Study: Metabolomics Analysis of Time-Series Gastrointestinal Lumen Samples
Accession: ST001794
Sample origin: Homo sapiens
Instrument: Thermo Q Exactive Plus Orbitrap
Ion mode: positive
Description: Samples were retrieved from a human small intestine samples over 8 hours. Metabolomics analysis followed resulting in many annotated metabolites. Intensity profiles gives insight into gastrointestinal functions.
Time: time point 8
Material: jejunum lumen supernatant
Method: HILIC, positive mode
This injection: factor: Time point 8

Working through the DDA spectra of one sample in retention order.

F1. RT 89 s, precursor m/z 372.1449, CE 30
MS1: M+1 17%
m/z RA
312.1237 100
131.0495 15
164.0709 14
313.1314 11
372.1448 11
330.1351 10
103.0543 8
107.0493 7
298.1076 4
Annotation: Ion formula probably C20H22NO6+.
Assigned peaks: 103.0543 C8H7+ | 107.0493 C7H7O+ | 131.0495 C9H7O+ | 164.0709 C9H10NO2+ | 312.1237 C18H18NO4+ loss of C2H4O2 | 313.1314 C18H19NO4+• | 330.1351 C18H20NO5+ loss of C2H2O | 372.1448 C20H22NO6+ (precursor)

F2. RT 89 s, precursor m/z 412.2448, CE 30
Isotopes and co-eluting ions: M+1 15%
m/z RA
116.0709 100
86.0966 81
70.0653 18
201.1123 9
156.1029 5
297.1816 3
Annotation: Ion C20H34N3O6+, likely [M+H]+ of C20H33N3O6; structure open.
Assigned peaks: 70.0653 C4H8N+ | 86.0966 C5H12N+ | 116.0709 C5H10NO2+ | 156.1029 C8H14NO2+ | 201.1123 C10H17O4+

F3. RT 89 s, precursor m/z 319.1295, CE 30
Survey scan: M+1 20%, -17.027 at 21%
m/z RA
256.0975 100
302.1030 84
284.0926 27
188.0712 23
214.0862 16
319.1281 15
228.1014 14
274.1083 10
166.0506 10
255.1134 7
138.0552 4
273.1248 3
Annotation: Composition C16H19N2O5+; not identified further.
Assigned peaks: 166.0506 C8H8NO3+ loss of C8H11NO2 | 188.0712 C11H10NO2+ loss of C5H9NO3 | 214.0862 C13H12NO2+ loss of C3H7NO3 | 255.1134 C15H15N2O2+ loss of CH2O2 + H2O | 256.0975 C15H14NO3+ loss of CH5NO2 | 274.1083 C15H16NO4+ loss of CH3NO | 284.0926 C16H14NO4+ loss of H2O + NH3 | 302.1030 C16H16NO5+ loss of NH3 | 319.1281 C16H19N2O5+ (precursor)
